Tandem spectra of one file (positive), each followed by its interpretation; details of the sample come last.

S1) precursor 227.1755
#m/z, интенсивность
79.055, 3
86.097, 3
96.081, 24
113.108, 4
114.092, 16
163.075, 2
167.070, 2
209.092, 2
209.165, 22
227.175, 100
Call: Ion formula C12H23N2O2+; adduct and structure open. Confidence 1.00. RT = 142 s.
Peaks: 227.175 C12H23N2O2+ precursor; 209.165 C12H21N2O+; 114.092 C6H12NO+; 113.108 C6H13N2+; 96.081 C6H10N+; 86.097 C5H12N+; 79.055 C6H7+

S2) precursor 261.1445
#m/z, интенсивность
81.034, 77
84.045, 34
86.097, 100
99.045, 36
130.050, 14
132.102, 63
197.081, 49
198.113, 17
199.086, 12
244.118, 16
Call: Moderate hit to gamma-Glutamylleucine, N(C(=O)CCC(N)C(=O)O)C(CC(C)C)C(=O)O; C11H20N2O5 as [M+H]+. The formula is firmer than the structure. (Carboxylic acids and derivatives). RT = 147 s.
Peaks: 244.118 C11H18NO5+; 198.113 C10H16NO3+; 132.102 C6H14NO2+; 130.050 C5H8NO3+; 86.097 C5H12N+; 84.045 C4H6NO+

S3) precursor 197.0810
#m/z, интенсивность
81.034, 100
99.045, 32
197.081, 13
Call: Ion formula C10H13O4+; adduct and structure open. Confidence 0.99. RT = 144 s.
Peaks: 197.081 C10H13O4+ precursor; 99.045 C5H7O2+; 81.034 C5H5O+

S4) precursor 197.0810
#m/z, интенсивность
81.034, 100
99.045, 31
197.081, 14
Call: Ion formula C10H13O4+; adduct and structure open. Confidence 0.99. RT = 126 s.
Peaks: 197.081 C10H13O4+ precursor; 99.045 C5H7O2+; 81.034 C5H5O+

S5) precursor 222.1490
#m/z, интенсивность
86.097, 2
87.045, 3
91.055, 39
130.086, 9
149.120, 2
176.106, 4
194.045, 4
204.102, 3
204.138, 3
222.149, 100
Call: Ion formula C13H20NO2+; adduct and structure open. Confidence 1.00. RT = 123 s.
Peaks: 222.149 C13H20NO2+ precursor; 204.138 C13H18NO+; 176.106 C11H14NO+; 130.086 C6H12NO2+; 91.055 C7H7+; 87.045 C4H7O2+; 86.097 C5H12N+

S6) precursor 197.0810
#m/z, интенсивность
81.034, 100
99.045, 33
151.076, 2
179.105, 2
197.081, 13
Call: Ion formula C10H13O4+; adduct and structure open. Confidence 0.99. RT = 120 s.
Peaks: 197.081 C10H13O4+ precursor; 99.045 C5H7O2+; 81.034 C5H5O+

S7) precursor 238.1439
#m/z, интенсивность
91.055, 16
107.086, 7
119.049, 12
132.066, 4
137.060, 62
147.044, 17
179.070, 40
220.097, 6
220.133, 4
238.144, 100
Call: Ion formula C13H20NO3+; adduct and structure open. Confidence 0.99. RT = 131 s.
Peaks: 238.144 C13H20NO3+ precursor; 179.070 C10H11O3+; 137.060 C8H9O2+; 132.066 C5H10NO3+; 119.049 C8H7O+; 107.086 C8H11+; 91.055 C7H7+

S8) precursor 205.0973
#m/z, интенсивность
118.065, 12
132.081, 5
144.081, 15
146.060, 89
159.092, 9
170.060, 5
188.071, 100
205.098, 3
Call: [M+H]+, C11H12N2O2, NC(Cc1c[nH]c2ccccc12)C(=O)O, Tryptophan [level 2] Alternative with the same formula: O=C(O)CNCc1c[nH]c2ccccc12. (Indoles and derivatives). RT = 147 s.
Peaks: 205.098 C11H13N2O2+ precursor; 188.071 C11H10NO2+; 170.060 C11H8NO+; 159.092 C10H11N2+; 146.060 C9H8NO+; 144.081 C10H10N+; 132.081 C9H10N+; 118.065 C8H8N+

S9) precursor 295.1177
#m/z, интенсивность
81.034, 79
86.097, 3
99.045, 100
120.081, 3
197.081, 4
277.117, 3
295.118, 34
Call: Ion formula probably C15H19O6+. Confidence 0.53. RT = 122 s.
Peaks: 295.118 C15H19O6+ precursor; 197.081 C10H13O4+; 99.045 C5H7O2+; 81.034 C5H5O+

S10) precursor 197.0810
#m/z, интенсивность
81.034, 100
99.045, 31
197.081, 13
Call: Ion formula C10H13O4+; adduct and structure open. Confidence 0.99. RT = 132 s.
Peaks: 197.081 C10H13O4+ precursor; 99.045 C5H7O2+; 81.034 C5H5O+

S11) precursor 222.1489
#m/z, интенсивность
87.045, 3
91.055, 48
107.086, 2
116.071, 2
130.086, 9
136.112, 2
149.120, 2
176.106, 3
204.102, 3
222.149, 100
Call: Ion formula C13H20NO2+; adduct and structure open. Confidence 1.00. RT = 136 s.
Peaks: 222.149 C13H20NO2+ precursor; 136.112 C9H14N+; 130.086 C6H12NO2+; 116.071 C5H10NO2+; 107.086 C8H11+; 91.055 C7H7+; 87.045 C4H7O2+

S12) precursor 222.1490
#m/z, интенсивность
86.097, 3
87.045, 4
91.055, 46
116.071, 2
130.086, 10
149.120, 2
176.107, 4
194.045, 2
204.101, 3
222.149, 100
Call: Ion formula C13H20NO2+; adduct and structure open. Confidence 1.00. RT = 130 s.
Peaks: 222.149 C13H20NO2+ precursor; 176.107 C11H14NO+; 130.086 C6H12NO2+; 116.071 C5H10NO2+; 91.055 C7H7+; 87.045 C4H7O2+; 86.097 C5H12N+

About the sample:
Source given for the study: environmental samples
Instrument: Q Exactive
Study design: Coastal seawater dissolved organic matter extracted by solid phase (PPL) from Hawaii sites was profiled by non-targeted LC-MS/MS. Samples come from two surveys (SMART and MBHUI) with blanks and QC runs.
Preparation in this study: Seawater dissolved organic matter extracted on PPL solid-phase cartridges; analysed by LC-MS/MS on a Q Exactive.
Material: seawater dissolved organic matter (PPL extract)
Extract: PPL solid phase extraction
Setting: coastal survey (SMART)
Study: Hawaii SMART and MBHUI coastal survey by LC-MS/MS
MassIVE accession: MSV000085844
